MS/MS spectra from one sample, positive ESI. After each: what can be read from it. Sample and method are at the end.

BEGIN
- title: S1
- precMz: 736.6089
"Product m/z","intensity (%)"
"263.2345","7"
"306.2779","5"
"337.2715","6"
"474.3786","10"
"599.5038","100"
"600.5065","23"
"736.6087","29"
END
Not annotated. It comes off at 11.2 min.

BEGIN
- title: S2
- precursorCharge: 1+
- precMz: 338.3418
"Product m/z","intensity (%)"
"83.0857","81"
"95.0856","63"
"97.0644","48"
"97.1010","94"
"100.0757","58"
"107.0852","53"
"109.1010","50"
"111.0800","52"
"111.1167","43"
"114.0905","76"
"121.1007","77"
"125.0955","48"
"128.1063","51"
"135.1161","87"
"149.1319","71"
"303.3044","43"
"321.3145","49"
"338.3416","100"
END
Main product ions: 135.1161 C10H15+, 121.1007 C9H13+, 97.1010 C7H13+, 83.0857 C6H11+. Composition C22H44NO+; not identified further. Class: Fatty Acyls. It comes off at 9.7 min.

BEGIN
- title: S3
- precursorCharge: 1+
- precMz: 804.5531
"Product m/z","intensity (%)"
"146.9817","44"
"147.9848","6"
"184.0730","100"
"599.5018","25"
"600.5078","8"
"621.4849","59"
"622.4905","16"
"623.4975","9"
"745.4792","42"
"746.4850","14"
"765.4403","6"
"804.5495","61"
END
Assigned ions: 745.4792 C41H71NaO8P+, 146.9817 C2H5NaO4P+. Composition C44H80NNaO8P+; not identified further. Class: Glycerophospholipids. It comes off at 10.5 min.

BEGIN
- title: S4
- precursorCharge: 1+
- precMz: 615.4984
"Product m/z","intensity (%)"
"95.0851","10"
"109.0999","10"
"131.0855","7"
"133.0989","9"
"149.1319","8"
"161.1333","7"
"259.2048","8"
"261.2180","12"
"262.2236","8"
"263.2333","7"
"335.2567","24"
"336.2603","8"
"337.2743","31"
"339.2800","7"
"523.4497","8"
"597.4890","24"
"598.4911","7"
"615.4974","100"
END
Tentative composition C39H67O5+. It comes off at 9.9 min.

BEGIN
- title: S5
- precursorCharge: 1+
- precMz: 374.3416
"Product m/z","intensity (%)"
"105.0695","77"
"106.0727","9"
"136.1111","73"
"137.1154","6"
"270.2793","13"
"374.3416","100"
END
Fragments: 270.2793 C17H36NO+, 136.1111 C9H14N+, 105.0695 C8H9+. C25H44NO+; most likely C25H43NO as [M+H]+. No structure assigned. It comes off at 9.9 min.
Ranked candidates for C25H43NO [M+H]+: CCCCCCCCCCCCCCCC(=O)N(C)CCc1ccccc1 (in silico) 22%; not listed 78%

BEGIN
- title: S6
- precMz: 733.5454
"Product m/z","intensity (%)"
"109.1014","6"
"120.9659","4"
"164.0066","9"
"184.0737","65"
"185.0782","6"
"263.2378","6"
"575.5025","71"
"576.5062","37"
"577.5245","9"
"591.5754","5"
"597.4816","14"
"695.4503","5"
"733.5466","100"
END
Not annotated. It comes off at 9.8 min.

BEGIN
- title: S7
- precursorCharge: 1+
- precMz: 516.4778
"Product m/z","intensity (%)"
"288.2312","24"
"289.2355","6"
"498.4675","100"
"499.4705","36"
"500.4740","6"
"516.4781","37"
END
Fragment formulas: 498.4675 C34H60NO+, 288.2312 C19H30NO+. C34H62NO2+; most likely C34H61NO2 as [M+H]+. No structure assigned. It comes off at 11.2 min.

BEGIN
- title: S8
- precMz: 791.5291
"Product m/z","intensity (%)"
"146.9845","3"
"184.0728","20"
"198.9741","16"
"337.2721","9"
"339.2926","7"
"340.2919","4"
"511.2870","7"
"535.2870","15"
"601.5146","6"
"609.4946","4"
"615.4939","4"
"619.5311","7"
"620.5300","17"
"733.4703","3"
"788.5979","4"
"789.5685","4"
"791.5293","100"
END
Unknown. It comes off at 10.9 min.

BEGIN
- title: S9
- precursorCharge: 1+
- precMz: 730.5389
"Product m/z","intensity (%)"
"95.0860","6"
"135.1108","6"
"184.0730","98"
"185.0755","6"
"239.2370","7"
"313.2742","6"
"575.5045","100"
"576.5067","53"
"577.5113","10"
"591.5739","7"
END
Fragments: 576.5067 C33H71NO4P+, 575.5045 C37H67O4+, 313.2742 C19H37O3+, 239.2370 C16H31O+, 184.0730 C5H15NO4P+, 95.0860 C7H11+. phosphatidylcholine; PC 32:2; C40H76NO8P; [M+H]+. It comes off at 9.8 min.

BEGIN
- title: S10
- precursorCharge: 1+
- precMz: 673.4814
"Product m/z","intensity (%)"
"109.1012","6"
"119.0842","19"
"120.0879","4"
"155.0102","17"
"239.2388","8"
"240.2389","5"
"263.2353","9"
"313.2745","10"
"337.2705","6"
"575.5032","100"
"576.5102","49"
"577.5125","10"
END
Fragment formulas: 575.5032 C37H67O4+, 337.2705 C21H37O3+, 313.2745 C19H37O3+, 263.2353 C18H31O+, 155.0102 C3H8O5P+, 119.0842 C9H11+. C37H70O8P+; most likely C37H69O8P as [M+H]+. No structure assigned. Class: Glycerophospholipids. It comes off at 10.4 min.

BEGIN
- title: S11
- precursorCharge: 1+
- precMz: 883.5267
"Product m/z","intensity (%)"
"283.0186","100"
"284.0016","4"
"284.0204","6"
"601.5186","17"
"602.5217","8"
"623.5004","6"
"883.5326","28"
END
C45H81NaO13P+; most likely C45H81O13P as [M+Na]+. No structure assigned. Class: Glycerophospholipids. It comes off at 10.0 min.

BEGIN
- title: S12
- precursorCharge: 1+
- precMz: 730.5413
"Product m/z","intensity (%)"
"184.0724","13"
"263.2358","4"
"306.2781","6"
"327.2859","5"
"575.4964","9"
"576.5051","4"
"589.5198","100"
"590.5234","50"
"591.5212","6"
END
Fragments: 590.5234 C34H73NO4P+, 589.5198 C38H69O4+, 327.2859 C20H39O3+, 306.2781 C20H36NO+, 263.2358 C18H31O+, 184.0724 C5H15NO4P+. Composition C40H77NO8P+; not identified further. Class: Glycerophospholipids. It comes off at 10.8 min.

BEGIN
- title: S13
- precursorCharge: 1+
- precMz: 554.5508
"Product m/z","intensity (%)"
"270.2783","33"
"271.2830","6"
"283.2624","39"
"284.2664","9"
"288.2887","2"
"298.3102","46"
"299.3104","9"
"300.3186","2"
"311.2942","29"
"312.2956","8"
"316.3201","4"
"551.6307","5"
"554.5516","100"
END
Fragment formulas: 298.3102 C19H40NO+, 283.2624 C18H35O2+, 270.2783 C17H36NO+. Composition C35H72NO3+; not identified further. It comes off at 10.2 min.

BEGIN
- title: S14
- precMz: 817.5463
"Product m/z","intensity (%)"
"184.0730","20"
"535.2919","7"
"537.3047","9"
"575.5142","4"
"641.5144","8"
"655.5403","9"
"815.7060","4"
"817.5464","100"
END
No confident match or formula. It comes off at 11.0 min.

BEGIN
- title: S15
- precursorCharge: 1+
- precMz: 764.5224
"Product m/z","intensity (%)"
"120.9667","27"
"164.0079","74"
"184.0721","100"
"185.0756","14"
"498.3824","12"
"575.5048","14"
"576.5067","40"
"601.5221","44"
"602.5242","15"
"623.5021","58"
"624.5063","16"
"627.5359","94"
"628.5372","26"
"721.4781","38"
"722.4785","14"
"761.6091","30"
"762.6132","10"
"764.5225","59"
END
Fragment formulas: 721.4781 C39H71NaO8P+, 164.0079 C2H8NNaO4P+. Composition C41H76NNaO8P+; not identified further. Class: Glycerophospholipids. It comes off at 10.0 min.

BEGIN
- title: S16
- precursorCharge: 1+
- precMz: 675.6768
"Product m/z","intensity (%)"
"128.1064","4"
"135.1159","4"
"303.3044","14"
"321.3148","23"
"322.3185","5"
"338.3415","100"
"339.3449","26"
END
Fragments: 338.3415 C22H44NO+, 321.3148 C22H41O+, 303.3044 C22H39+. Composition C44H87N2O2+; not identified further. Class: Fatty Acyls. It comes off at 9.7 min.

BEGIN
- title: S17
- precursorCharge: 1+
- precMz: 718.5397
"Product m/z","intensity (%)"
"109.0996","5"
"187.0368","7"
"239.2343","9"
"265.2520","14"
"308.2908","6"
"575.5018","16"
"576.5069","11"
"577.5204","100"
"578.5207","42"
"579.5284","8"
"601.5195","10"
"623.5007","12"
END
Fragments: 578.5207 C33H73NO4P+, 577.5204 C37H69O4+, 575.5018 C37H67O4+. Level 3: PE 34:1 | C39H76NO8P | [M+H]+. It comes off at 11.4 min.

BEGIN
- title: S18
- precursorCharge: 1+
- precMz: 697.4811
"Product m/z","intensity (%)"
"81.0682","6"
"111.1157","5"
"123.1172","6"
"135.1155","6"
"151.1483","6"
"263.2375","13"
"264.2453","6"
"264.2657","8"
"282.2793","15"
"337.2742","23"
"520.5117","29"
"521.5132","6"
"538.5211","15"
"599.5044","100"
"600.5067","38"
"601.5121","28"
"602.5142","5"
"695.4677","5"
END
Main product ions: 601.5121 C39H69O4+, 599.5044 C39H67O4+. C39H70O8P+; most likely C39H69O8P as [M+H]+. No structure assigned. Class: Glycerophospholipids. It comes off at 10.3 min.

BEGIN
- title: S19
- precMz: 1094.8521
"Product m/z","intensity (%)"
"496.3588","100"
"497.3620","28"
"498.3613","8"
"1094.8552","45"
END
Unassigned. It comes off at 9.6 min.

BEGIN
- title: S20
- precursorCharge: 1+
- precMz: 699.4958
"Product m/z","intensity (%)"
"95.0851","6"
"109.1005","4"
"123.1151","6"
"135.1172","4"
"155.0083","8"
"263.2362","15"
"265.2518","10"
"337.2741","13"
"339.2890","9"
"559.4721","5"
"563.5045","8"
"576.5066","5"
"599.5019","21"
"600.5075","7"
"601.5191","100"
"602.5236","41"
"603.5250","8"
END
Assigned ions: 601.5191 C39H69O4+, 599.5019 C39H67O4+, 263.2362 C18H31O+. Lipid PA 36:3 (C39H71O8P, [M+H]+); chains and positions are not fixed. It comes off at 10.4 min.

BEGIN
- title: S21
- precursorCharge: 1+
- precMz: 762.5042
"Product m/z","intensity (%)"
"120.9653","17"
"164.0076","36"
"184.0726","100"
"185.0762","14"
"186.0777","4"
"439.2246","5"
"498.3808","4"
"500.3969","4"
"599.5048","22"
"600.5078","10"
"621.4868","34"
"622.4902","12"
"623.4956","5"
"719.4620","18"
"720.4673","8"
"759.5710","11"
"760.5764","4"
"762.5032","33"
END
Assigned ions: 719.4620 C39H69NaO8P+, 599.5048 C39H67O4+, 164.0076 C2H8NNaO4P+. Composition C41H74NNaO8P+; not identified further. Class: Glycerophospholipids. It comes off at 11.3 min.

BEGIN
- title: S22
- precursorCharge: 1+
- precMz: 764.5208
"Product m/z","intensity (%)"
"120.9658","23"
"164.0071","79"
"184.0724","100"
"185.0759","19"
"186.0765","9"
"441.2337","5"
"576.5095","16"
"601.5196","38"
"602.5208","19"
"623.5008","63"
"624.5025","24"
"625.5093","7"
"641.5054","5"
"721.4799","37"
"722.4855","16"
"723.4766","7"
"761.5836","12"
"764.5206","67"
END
Fragments: 601.5196 C39H69O4+, 164.0071 C2H8NNaO4P+. Composition C41H76NNaO8P+; not identified further. Class: Glycerophospholipids. It comes off at 9.5 min.

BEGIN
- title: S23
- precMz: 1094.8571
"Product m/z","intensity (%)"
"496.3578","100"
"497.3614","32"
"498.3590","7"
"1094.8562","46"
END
Not annotated. It comes off at 9.6 min.

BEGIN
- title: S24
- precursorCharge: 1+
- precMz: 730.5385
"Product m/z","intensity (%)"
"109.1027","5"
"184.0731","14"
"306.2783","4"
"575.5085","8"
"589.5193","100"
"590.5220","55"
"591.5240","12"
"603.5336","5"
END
Fragment formulas: 603.5336 C39H71O4+, 590.5220 C34H73NO4P+, 589.5193 C38H69O4+, 184.0731 C5H15NO4P+. Composition C40H77NO8P+; not identified further. Class: Glycerophospholipids. It comes off at 10.3 min.

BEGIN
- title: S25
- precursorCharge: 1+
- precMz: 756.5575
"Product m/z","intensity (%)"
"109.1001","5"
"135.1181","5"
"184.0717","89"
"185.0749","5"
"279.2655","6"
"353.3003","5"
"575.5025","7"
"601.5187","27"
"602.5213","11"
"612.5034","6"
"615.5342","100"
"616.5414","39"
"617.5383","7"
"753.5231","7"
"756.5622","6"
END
Fragments: 616.5414 C36H75NO4P+, 615.5342 C40H71O4+, 601.5187 C39H69O4+, 184.0717 C5H15NO4P+. Composition C42H79NO8P+; not identified further. Class: Glycerophospholipids. It comes off at 10.7 min.

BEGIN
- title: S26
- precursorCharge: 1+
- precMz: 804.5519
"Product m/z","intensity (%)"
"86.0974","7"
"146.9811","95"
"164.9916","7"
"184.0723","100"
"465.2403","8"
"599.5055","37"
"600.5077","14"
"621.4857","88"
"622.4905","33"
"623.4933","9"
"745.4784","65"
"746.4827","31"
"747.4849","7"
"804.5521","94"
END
Fragment formulas: 745.4784 C41H71NaO8P+, 465.2403 C25H38O6P+, 164.9916 C2H7NaO5P+, 146.9811 C2H5NaO4P+. Composition C44H80NNaO8P+; not identified further. Class: Glycerophospholipids. It comes off at 10.0 min.

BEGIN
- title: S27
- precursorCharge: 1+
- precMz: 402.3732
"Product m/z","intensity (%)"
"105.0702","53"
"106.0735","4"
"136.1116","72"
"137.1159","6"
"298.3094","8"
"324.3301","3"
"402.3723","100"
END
Main product ions: 298.3094 C19H40NO+, 136.1116 C9H14N+, 105.0702 C8H9+. C27H48NO+; most likely C27H47NO as [M+H]+. No structure assigned. It comes off at 10.4 min.
Ranked candidates for C27H47NO [M+H]+: CCCCCCCCCCCCCCCCCC(=O)N(C)CCc1ccccc1 (in silico) 22%; not listed 78%

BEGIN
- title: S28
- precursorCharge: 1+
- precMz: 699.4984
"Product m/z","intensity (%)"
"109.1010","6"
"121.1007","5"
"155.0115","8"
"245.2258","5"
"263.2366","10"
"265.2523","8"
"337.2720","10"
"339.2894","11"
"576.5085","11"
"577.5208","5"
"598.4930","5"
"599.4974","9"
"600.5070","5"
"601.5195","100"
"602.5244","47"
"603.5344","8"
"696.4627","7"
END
Peaks explained: 601.5195 C39H69O4+, 339.2894 C21H39O3+. Lipid PA 36:3 (C39H71O8P, [M+H]+); chains and positions are not fixed. It comes off at 11.0 min.

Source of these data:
Source given for the study: food metagenome
MS platform: maXis
Extract: ethanol-water (19:1)
Food source: plant
Method: C18 reverse phase UHPLC, maXis Impact HD, ESI positive, LC-MS/MS
Material: cicerchia
Study: GFOP - Food - Italy - Italy plate1
Keywords: food, Italy
